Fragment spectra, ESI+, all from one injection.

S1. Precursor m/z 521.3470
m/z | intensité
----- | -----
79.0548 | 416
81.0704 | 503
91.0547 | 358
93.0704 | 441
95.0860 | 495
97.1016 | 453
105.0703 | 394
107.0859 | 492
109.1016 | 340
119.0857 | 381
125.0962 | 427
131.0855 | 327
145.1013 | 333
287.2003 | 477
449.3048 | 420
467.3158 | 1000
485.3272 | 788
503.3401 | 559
The ion is C30H49O7+. Confidence 1.00. Eluted at 11.8 min.

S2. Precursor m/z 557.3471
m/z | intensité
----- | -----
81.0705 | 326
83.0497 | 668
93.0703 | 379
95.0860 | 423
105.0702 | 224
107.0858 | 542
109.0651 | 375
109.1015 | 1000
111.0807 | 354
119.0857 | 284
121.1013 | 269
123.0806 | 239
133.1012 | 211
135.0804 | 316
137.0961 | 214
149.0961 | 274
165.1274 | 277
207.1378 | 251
The ion is C33H49O7+. Confidence 0.93. Eluted at 11.0 min.

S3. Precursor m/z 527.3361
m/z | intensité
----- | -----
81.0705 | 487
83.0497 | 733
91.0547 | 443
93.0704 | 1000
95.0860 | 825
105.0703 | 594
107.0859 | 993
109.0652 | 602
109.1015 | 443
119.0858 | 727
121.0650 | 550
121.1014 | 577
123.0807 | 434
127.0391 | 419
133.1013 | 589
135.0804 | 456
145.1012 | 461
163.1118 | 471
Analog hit: Cucurbitacin IIb | CC(C)(O)CCC(=O)C(C)(O)C1C(O)CC2(C)C3CC=C4C(CC(O)C(O)C4(C)C)C3(C)C(=O)CC12C | [M+H-2H2O]+ | delta +42.0106 | +C2H2O. 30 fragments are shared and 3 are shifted. Ion formula C32H47O6+. The link is tentative. Eluted at 11.9 min.

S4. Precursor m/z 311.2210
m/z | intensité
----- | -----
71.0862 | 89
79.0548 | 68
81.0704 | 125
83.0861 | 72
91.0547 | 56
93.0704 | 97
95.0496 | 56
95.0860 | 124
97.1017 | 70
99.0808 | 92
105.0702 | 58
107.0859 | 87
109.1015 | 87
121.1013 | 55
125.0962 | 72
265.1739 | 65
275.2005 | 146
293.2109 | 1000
Fragments: 293.2109 C18H29O3+, 275.2005 C18H27O2+, 81.0704 C6H9+. The ion is C18H31O4+. Confidence 1.00. Eluted at 11.8 min.

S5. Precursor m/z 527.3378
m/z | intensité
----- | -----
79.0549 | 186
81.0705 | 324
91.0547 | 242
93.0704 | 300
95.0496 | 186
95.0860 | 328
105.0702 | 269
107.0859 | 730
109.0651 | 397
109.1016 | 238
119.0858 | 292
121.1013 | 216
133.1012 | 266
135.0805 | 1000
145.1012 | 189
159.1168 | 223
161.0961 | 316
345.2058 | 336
Precursor ion composition C32H47O6+; no structure assigned. Eluted at 10.8 min.

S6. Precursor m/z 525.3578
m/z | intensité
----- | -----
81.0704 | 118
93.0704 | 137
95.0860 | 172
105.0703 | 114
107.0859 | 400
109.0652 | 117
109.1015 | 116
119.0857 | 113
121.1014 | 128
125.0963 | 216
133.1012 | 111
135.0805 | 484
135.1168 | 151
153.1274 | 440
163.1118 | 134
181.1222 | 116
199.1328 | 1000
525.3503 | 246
The ion is C33H49O5+. Confidence 0.99. Eluted at 11.3 min.

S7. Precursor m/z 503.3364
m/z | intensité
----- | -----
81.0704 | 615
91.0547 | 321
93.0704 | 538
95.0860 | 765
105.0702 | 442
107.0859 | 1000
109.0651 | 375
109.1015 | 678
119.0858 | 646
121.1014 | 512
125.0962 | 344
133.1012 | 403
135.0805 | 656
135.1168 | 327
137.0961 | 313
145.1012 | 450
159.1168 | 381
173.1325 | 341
The ion is C30H47O6+. Confidence 0.99. Eluted at 11.1 min.

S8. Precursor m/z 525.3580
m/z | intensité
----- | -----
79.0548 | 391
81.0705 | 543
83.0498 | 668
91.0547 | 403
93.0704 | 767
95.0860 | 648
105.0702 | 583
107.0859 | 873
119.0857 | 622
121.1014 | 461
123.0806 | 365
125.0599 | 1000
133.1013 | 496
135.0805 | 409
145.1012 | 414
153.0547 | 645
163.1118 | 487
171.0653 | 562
The ion is C33H49O5+. Confidence 0.99. Eluted at 12.0 min.

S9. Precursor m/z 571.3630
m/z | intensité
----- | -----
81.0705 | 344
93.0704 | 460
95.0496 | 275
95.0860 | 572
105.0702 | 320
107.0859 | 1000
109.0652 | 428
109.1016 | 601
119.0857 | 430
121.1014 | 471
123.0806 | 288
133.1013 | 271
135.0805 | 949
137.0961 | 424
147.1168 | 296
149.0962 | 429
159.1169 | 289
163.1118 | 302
Main product ions: 135.0805 C9H11O+, 109.1016 C8H13+, 107.0859 C8H11+, 95.0860 C7H11+. The ion is C34H51O7+. Confidence 1.00. Eluted at 10.9 min.

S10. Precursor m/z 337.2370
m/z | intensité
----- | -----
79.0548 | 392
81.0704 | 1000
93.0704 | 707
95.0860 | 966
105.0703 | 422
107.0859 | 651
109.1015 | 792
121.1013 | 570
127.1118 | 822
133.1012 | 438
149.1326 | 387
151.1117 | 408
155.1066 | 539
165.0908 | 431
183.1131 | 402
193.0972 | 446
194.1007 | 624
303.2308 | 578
Fragment formulas: 127.1118 C8H15O+, 109.1015 C8H13+, 107.0859 C8H11+, 95.0860 C7H11+, 93.0704 C7H9+, 81.0704 C6H9+. The ion is C20H33O4+. Confidence 1.00. Eluted at 10.5 min.

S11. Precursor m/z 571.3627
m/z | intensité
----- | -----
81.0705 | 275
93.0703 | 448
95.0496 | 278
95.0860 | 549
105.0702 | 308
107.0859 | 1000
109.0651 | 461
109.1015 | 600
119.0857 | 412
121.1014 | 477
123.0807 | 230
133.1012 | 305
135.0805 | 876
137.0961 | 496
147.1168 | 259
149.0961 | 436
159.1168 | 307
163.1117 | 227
The ion is C34H51O7+. Confidence 1.00. Eluted at 11.0 min.

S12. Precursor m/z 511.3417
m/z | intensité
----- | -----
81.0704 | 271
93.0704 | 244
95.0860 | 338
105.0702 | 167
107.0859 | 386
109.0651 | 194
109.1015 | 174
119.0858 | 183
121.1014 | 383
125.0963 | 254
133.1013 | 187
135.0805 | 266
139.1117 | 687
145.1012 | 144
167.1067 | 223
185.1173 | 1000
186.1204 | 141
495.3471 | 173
Assigned ions: 185.1173 C10H17O3+, 139.1117 C9H15O+, 121.1014 C9H13+, 107.0859 C8H11+. The ion is C32H47O5+. Confidence 1.00. Eluted at 11.3 min.

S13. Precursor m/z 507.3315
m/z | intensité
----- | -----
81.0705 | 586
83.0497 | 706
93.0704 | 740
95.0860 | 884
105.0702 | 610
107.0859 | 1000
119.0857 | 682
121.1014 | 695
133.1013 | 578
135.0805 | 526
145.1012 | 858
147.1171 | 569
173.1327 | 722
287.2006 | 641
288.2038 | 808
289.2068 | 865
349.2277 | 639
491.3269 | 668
Main product ions: 145.1012 C11H13+, 107.0859 C8H11+, 95.0860 C7H11+. The ion is C29H47O7+. Confidence 0.97. Eluted at 12.1 min.

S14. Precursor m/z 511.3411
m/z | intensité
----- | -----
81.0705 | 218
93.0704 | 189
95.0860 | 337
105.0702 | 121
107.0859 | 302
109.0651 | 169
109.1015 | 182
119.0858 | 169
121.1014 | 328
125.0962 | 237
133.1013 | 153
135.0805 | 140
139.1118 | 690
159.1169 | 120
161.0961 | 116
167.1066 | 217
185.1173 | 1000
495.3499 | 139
Peaks explained: 185.1173 C10H17O3+, 139.1118 C9H15O+, 121.1014 C9H13+, 95.0860 C7H11+. The ion is C32H47O5+. Confidence 1.00. Eluted at 11.3 min.

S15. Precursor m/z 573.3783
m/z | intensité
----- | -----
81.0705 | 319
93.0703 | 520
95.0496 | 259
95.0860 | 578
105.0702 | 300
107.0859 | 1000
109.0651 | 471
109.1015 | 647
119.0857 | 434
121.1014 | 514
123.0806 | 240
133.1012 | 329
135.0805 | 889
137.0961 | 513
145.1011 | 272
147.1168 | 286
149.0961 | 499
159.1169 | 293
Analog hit: alisol A 24-acetate | CC(=O)OC(C(O)CC(C)C1=C2CC(O)C3C4(C)CCC(=O)C(C)(C)C4CCC3(C)C2(C)CC1)C(C)(C)O | [M+H-H2O]+ | delta +58.0055 | +C2H2O2. (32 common, 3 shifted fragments) That gives C34H53O7+. The link is tentative. Eluted at 11.5 min.

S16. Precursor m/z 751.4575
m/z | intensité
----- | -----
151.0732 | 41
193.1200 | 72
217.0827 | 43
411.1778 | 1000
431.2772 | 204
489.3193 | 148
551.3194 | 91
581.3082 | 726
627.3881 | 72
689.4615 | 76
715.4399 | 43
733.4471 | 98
Peaks explained: 733.4471 C39H55F2N10O2+, 551.3194 C32H41F2N4O2+, 411.1778 C25H25F2O3+. Formula only (level 4): C39H56F2N10O3, [M+H]+. Eluted at 11.9 min.

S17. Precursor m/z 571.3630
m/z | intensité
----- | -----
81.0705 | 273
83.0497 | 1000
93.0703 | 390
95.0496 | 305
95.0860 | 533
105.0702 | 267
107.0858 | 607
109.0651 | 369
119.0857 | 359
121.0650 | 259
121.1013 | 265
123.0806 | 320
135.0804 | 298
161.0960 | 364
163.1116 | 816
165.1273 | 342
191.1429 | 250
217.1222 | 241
Main product ions: 163.1116 C11H15O+, 107.0858 C8H11+, 83.0497 C5H7O+. Likely formula C34H50O7 ([M+H]+, ion C34H51O7+). Confidence 0.99. Eluted at 10.8 min.
Ranked candidates for C34H50O7 [M+H]+: carbenoxolone, CC1(C(=O)O)CCC2(C)CCC3(C)C(=CC(=O)C4C5(C)CCC(OC(=O)CCC(=O)O)C(C)(C)C5CCC43C)C2C1, p=0.19 | none of these, p=0.81

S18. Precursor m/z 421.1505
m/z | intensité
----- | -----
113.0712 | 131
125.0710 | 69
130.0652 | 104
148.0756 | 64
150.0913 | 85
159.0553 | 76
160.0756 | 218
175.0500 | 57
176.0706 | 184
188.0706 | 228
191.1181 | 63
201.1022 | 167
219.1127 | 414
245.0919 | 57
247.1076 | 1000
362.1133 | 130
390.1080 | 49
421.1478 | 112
Likely formula C22H20N4O5 ([M+H]+, ion C22H21N4O5+). Confidence 0.91. Eluted at 10.4 min.
Ranked candidates: CN1C(=O)C(Cc2c[nH]c3cccc([N+](=O)[O-])c23)N(C)C(=O)C1=Cc1cccc(O)c1 as [M+H]+ (in silico), p=0.19 | Thaxtomin A, CN1C(=O)C(O)(Cc2cccc(O)c2)N(C)C(=O)C1Cc1c[nH]c2cccc([N+](=O)[O-])c12 as [M+H-H2O]+, p=0.06 | none of these, p=0.75

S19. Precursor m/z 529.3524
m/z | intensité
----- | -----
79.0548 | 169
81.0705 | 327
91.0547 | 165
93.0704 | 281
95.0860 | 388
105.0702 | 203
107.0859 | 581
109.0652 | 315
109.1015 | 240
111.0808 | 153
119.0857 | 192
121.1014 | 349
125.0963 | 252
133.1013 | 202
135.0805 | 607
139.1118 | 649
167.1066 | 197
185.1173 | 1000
Fragments: 185.1173 C10H17O3+, 139.1118 C9H15O+, 135.0805 C9H11O+, 107.0859 C8H11+. The ion is C32H49O6+. Confidence 0.97. Eluted at 11.3 min.

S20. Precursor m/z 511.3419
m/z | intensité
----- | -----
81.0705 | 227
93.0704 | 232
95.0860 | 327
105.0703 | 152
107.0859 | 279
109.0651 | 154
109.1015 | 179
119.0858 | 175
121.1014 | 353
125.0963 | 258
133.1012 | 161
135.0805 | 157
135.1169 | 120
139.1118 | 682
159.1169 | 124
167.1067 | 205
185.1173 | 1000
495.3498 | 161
The ion is C32H47O5+. Confidence 1.00. Eluted at 11.3 min.

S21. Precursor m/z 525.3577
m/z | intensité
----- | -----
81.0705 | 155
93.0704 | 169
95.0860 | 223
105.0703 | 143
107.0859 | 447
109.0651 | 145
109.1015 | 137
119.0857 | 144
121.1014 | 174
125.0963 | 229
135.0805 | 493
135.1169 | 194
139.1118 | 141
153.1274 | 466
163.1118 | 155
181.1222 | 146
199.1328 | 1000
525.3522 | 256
The ion is C33H49O5+. Confidence 0.99. Eluted at 11.5 min.

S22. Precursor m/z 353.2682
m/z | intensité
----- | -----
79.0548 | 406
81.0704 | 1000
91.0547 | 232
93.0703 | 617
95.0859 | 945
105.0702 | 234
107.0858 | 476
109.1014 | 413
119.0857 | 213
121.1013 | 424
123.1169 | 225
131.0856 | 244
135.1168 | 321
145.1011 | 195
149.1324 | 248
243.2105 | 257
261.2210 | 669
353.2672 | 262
Lipid MG 18:3 (C21H36O4, [M+H]+); chains and positions are not fixed. Confidence 0.92. Eluted at 11.4 min.

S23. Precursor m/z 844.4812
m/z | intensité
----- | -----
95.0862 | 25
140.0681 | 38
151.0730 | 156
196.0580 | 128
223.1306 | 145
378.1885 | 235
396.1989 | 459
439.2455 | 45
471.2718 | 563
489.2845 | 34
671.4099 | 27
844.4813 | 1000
Main product ions: 471.2718 C26H40NaO6+, 396.1989 C18H31NNaO7+, 378.1885 C18H29NNaO6+, 223.1306 C11H20NaO3+, 196.0580 C7H11NNaO4+, 151.0730 C7H12NaO2+. Likely formula C44H71NO13 ([M+Na]+, ion C44H71NNaO13+). Confidence 0.98. Eluted at 12.1 min.

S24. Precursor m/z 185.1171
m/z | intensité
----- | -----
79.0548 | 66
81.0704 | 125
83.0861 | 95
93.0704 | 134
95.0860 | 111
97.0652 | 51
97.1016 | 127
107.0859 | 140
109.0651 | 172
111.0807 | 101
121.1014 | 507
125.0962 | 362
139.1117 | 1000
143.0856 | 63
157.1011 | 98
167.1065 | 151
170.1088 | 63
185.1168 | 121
The ion is C10H17O3+. May be an in-source fragment. Confidence 1.00. Eluted at 11.3 min.

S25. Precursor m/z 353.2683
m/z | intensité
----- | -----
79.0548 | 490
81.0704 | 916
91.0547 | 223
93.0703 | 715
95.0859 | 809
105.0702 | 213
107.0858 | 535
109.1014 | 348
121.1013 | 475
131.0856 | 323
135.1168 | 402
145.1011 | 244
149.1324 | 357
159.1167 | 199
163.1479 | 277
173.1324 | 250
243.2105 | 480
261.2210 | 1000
Fragment formulas: 261.2210 C18H29O+, 95.0859 C7H11+, 93.0703 C7H9+, 81.0704 C6H9+. Lipid MG 18:3 (C21H36O4, [M+H]+); chains and positions are not fixed. Confidence 0.93. Eluted at 11.8 min.

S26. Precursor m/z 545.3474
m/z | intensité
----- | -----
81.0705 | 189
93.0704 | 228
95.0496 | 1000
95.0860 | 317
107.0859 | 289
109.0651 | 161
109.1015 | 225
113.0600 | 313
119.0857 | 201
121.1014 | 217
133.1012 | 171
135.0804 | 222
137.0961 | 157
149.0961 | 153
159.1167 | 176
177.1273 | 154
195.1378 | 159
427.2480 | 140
Main product ions: 113.0600 C6H9O2+, 95.0860 C7H11+, 95.0496 C6H7O+. The ion is C32H49O7+. Confidence 1.00. Eluted at 10.8 min.

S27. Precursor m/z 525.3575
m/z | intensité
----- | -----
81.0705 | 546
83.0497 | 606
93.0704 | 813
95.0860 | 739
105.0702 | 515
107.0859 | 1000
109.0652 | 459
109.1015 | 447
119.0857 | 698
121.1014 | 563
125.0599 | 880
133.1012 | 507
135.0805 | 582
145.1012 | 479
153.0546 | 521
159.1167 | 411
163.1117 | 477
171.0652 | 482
The ion is C33H49O5+. Confidence 0.99. Eluted at 12.0 min.

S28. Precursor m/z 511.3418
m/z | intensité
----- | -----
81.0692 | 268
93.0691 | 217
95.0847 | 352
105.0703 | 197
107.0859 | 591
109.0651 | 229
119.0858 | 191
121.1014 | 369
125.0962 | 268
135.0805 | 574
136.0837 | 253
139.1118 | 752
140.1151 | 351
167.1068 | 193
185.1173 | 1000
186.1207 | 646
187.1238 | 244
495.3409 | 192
Fragment formulas: 185.1173 C10H17O3+, 139.1118 C9H15O+, 107.0859 C8H11+. The ion is C32H47O5+. Confidence 1.00. Eluted at 11.2 min.

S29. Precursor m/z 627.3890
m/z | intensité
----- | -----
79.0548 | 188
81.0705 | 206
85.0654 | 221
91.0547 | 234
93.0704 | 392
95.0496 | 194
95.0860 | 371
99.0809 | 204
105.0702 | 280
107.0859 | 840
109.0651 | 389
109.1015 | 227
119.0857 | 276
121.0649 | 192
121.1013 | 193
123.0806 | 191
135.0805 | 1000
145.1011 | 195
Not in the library, but it fragments like carbenoxolone (CC1(C(=O)O)CCC2(C)CCC3(C)C(=CC(=O)C4C5(C)CCC(OC(=O)CCC(=O)O)C(C)(C)C5CCC43C)C2C1) offset by +56.0262 = +C3H4O. 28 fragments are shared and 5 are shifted. Likely C37H54O8, observed as [M+H]+. The link is tentative. Eluted at 12.0 min.

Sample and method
Sample origin: Streptomyces scabies
Acquired on: Q Exactive
Sample: genotype: wild type; extract: methanol; medium: OBA
Title: Comparative genomics metabolomics analysis of Streptomyces species
Accession: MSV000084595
